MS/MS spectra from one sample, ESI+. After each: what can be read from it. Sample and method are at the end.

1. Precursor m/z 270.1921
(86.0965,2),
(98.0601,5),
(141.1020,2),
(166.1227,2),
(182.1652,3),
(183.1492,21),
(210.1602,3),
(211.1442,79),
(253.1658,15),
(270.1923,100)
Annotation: C12H24N5O2+; most likely C12H23N5O2 as [M+H]+. No structure assigned. Retention 0.7 min.
Candidates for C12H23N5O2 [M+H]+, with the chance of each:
cyclo(L-Leu-Arg), CC(C)CC1NC(=O)C(CCCNC(=N)N)NC1=O, p=0.44
CCC(C)C1NC(=O)C(CCCNC(=N)N)NC1=O (in silico), p=0.07
something else, p=0.49
Peak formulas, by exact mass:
270.1923 = C12H24N5O2+ precursor
253.1658 = C12H21N4O2+ loss of NH3
211.1442 = C11H19N2O2+ loss of CH5N3
210.1602 = C11H20N3O+ loss of CH4N2O
183.1492 = C10H19N2O+ loss of C2H5N3O
98.0601 = C5H8NO+

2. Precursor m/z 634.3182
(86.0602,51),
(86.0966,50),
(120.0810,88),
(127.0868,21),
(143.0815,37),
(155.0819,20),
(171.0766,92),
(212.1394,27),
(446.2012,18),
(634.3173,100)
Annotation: C29H44N7O9+; most likely C29H43N7O9 as [M+H]+. No structure assigned. Retention 2.3 min.
Peak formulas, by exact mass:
634.3173 = C29H44N7O9+ precursor
212.1394 = C10H18N3O2+
171.0766 = C7H11N2O3+
155.0819 = C7H11N2O2+
143.0815 = C6H11N2O2+
127.0868 = C6H11N2O+
120.0810 = C8H10N+
86.0966 = C5H12N+
86.0602 = C4H8NO+

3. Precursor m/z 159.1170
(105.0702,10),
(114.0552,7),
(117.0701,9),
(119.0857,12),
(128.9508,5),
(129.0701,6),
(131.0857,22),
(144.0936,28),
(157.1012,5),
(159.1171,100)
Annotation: The ion is C12H15+. Retention 2.8 min.
Peak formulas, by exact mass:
159.1171 = C12H15+ precursor
144.0936 = C11H12+•
131.0857 = C10H11+ loss of C2H4
129.0701 = C10H9+ loss of C2H6
119.0857 = C9H11+ loss of C3H4
117.0701 = C9H9+ loss of C3H6
105.0702 = C8H9+ loss of C4H6

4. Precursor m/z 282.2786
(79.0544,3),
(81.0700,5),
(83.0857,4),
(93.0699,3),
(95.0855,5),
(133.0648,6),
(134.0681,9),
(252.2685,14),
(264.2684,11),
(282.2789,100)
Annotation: Best ion formula, uncertain: C18H36NO+. Retention 4.7 min.
Peak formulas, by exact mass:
282.2789 = C18H36NO+ precursor
264.2684 = C18H34N+ loss of H2O
252.2685 = C17H34N+ loss of CH2O
95.0855 = C7H11+
93.0699 = C7H9+
83.0857 = C6H11+
81.0700 = C6H9+
79.0544 = C6H7+

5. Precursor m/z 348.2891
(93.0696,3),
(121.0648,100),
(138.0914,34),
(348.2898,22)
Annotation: The ion is C22H38NO2+. Likely class: Phenols. Retention 5.9 min.
Peak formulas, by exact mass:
348.2898 = C22H38NO2+ precursor
138.0914 = C8H12NO+
121.0648 = C8H9O+

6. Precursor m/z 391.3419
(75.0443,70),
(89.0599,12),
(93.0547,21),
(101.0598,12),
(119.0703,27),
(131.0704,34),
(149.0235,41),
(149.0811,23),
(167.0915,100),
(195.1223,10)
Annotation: C22H47O5+; most likely C22H46O5 as [M+H]+. No structure assigned. Retention 6.4 min.
Candidates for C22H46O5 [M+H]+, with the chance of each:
CC(C)CCCC(C)CCCC(C)CCCOCC(O)COCC(O)CO, p=0.14
3-(3-hexadecoxy-2-hydroxypropoxy)propane-1,2-diol, CCCCCCCCCCCCCCCCOCC(O)COCC(O)CO, p=0.08
something else, p=0.78
Peak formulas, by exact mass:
195.1223 = C8H19O5+
167.0915 = C6H15O5+
149.0811 = C6H13O4+
131.0704 = C6H11O3+
119.0703 = C5H11O3+
101.0598 = C5H9O2+
93.0547 = C3H9O3+
75.0443 = C3H7O2+

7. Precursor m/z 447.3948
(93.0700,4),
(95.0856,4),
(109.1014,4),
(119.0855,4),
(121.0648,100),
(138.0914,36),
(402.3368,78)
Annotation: C28H51N2O2+; most likely C28H47NO2 as [M+NH4]+. No structure assigned. Likely class: Phenols. Retention 6.5 min.
Peak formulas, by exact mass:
402.3368 = C26H44NO2+ loss of C2H7N
138.0914 = C8H12NO+
121.0648 = C8H9O+
109.1014 = C8H13+
95.0856 = C7H11+
93.0700 = C7H9+

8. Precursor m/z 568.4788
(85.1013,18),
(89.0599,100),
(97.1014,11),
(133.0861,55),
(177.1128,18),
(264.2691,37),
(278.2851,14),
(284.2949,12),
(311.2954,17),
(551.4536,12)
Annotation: The ion is C30H66NO8+. Retention 7.0 min.
Peak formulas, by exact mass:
551.4536 = C30H63O8+ loss of NH3
311.2954 = C20H39O2+
284.2949 = C18H38NO+
278.2851 = C19H36N+
264.2691 = C18H34N+
97.1014 = C7H13+
85.1013 = C6H13+

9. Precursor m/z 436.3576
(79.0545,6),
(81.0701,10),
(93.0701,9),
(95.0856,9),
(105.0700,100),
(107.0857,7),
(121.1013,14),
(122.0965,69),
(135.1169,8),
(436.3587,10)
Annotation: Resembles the [M+H]+ spectrum of FA 22:4 amide of tyramine (m/z 452.3523); the precursor differs by -O. So [M+H]+ of C30H45NO. Probably one oxygen fewer (a deoxy form); the site is not known. Retention 7.1 min.
Peak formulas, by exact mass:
436.3587 = C30H46NO+ precursor
135.1169 = C10H15+
122.0965 = C8H12N+
121.1013 = C9H13+
107.0857 = C8H11+
105.0700 = C8H9+
95.0856 = C7H11+
93.0701 = C7H9+
81.0701 = C6H9+
79.0545 = C6H7+

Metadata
Source: Homo sapiens
Mass spectrometer: Q Exactive
Study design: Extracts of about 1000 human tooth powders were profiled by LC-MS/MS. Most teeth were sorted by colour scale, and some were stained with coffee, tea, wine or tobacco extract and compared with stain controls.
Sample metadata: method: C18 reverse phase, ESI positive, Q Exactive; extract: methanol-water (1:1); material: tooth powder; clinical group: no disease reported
Data set: phase2 1000 teeth
Repository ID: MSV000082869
